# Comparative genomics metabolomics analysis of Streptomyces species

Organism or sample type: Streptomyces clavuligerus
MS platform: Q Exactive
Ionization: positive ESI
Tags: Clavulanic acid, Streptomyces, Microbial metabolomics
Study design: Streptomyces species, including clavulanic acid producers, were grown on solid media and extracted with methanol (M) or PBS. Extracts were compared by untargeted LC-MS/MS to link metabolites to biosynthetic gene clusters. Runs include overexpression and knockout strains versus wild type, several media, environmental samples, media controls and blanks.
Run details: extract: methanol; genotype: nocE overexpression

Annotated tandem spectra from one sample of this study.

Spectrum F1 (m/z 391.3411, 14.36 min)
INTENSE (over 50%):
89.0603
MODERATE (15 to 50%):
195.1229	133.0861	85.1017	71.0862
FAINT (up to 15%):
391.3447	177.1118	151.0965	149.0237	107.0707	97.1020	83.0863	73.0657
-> The ion is C22H47O5+. Likely class: Organooxygen compounds.

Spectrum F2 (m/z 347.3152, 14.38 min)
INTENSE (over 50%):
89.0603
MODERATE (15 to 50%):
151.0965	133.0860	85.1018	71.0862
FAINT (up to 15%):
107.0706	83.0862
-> The ion is C20H43O4+. Likely class: Organooxygen compounds.

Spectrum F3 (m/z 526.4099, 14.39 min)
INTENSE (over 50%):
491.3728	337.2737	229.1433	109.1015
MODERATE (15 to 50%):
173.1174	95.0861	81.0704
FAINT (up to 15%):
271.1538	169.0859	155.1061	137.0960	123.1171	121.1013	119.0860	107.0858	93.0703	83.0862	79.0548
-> The ion is C30H56NO6+. Likely class: Glycerolipids.

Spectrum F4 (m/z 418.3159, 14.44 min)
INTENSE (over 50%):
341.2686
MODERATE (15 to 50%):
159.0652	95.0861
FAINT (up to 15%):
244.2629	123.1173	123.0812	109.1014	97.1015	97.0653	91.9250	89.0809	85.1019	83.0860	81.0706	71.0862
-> The ion is C22H44NO6+.

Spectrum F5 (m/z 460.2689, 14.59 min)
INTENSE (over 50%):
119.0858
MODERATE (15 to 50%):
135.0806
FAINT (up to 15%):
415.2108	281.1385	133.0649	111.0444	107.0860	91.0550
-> Level 4: C26H38NO6+.

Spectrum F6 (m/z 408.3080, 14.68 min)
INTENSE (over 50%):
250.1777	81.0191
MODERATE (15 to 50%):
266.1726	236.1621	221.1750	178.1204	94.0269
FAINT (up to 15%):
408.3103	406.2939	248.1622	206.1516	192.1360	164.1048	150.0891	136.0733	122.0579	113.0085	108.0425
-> No annotation.

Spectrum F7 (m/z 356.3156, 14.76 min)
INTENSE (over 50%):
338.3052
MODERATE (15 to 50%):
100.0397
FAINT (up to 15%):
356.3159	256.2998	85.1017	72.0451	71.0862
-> Ion C21H42NO3+, likely [M+H]+ of C21H41NO3; structure open.
Structure candidates for C21H41NO3 [M+H]+, most likely first: CCCCCCCCCCCCCCCCCNC(=O)CCC(=O)O (in silico) 22%; other 78%

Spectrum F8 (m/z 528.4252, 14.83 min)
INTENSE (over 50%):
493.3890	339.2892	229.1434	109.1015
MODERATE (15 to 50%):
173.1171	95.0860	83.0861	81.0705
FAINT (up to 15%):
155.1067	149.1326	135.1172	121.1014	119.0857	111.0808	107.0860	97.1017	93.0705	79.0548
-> The ion is C30H58NO6+. Likely class: Glycerolipids.

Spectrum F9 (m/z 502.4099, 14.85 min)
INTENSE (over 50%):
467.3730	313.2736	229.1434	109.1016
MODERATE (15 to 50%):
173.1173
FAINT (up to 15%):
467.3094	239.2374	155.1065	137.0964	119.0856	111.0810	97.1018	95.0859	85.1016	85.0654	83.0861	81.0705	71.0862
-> The ion is C28H56NO6+.

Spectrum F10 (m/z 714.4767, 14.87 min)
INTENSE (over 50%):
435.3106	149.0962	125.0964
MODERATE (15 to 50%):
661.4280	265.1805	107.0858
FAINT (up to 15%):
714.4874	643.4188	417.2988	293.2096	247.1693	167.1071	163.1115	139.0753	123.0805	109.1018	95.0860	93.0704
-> Ion C38H68NO11+, likely [M+NH4]+ of C38H64O11; structure open.

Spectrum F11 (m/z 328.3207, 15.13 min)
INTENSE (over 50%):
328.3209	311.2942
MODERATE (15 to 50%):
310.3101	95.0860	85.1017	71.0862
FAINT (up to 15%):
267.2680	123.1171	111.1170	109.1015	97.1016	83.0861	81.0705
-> The ion is C20H42NO2+.

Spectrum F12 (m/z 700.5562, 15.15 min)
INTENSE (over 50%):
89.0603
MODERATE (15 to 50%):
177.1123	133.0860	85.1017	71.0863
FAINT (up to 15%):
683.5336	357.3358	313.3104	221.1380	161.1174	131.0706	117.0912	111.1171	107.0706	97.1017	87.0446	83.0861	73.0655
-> Ion C36H78NO11+, likely [M+NH4]+ of C36H74O11; structure open.
Structure candidates for C36H74O11 [M+NH4]+, most likely first: CCCCCCCCCCCCCCCCOCCOCCOCCOCCOCCOCCOCCOCCOCCOCCO 50%; other 50%

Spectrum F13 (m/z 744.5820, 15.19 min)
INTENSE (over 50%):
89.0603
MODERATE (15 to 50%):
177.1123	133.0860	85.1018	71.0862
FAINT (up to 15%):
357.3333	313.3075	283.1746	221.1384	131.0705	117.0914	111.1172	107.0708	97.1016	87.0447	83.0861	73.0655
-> Ion C38H82NO12+, likely [M+NH4]+ of C38H78O12; structure open.
Structure candidates for C38H78O12 [M+NH4]+, most likely first: CCCCCCCCCCCCCCCCOCCOCCOCCOCCOCCOCCOCCOCCOCCOCCOCCO 44%; other 56%

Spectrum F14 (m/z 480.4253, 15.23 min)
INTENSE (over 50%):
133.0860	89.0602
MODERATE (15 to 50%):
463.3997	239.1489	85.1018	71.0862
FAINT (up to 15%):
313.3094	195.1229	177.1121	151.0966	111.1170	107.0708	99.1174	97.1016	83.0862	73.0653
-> Ion C26H58NO6+, likely [M+NH4]+ of C26H54O6; structure open.
Structure candidates for C26H54O6 [M+NH4]+, most likely first: 2-[2-[2-[2-(2-hexadecoxyethoxy)ethoxy]ethoxy]ethoxy]ethanol, CCCCCCCCCCCCCCCCOCCOCCOCCOCCOCCO 48%; other 52%

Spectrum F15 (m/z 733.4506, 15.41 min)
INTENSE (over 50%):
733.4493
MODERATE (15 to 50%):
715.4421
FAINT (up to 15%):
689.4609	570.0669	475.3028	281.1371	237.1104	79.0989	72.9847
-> Ion C39H66NaO11+, likely [M+Na]+ of C39H66O11; structure open.
Structure candidates for C39H66O11 [M+Na]+, most likely first: O-Demethylabierixin, CC(=CC(C)C(=O)O)CCC(O)CC1CC(O)C(C)C2(O1)OC(C)(C1CCC(C)(C3OC(C4OC(O)(CO)C(C)CC4C)CC3C)O1)CC2C 19%; CC1CC(C)C(O)(CO)OC1C1CC(C)C(C2(C)CCC(C3(C)CC(C)C4(OC(CC5CCC(C)C(C(C)C(=O)O)O5)CC(O)C4C)O3)O2)O1 (in silico) 14%; other 67%

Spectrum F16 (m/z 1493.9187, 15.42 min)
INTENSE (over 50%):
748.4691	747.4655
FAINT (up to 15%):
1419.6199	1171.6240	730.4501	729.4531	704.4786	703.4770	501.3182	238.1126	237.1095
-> Unknown.

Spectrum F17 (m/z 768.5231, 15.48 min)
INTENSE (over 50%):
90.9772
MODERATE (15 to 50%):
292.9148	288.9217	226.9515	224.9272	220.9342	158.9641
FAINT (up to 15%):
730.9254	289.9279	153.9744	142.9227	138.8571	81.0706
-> No annotation.

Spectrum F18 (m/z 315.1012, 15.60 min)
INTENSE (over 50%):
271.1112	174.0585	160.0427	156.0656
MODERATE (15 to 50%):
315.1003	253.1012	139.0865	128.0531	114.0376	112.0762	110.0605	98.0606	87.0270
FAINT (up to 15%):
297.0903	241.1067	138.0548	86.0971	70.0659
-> Ion C13H19N2O5S+, likely [M+H]+ of C13H18N2O5S; structure open.

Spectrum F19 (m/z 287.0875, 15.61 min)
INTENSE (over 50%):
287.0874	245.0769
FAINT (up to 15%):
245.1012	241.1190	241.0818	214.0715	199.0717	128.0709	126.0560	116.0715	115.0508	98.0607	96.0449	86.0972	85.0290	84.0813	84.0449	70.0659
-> The ion is C11H15N2O7+.

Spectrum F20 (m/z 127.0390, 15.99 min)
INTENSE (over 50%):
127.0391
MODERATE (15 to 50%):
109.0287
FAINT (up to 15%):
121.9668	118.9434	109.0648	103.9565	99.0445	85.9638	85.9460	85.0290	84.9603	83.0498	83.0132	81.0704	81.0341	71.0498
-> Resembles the [M+H]+ spectrum of patulin (O=C1C=C2C(=CCOC2O)O1, m/z 155.0339); the precursor differs by -CO. Likely C6H6O3, observed as [M+H]+. The link is tentative.
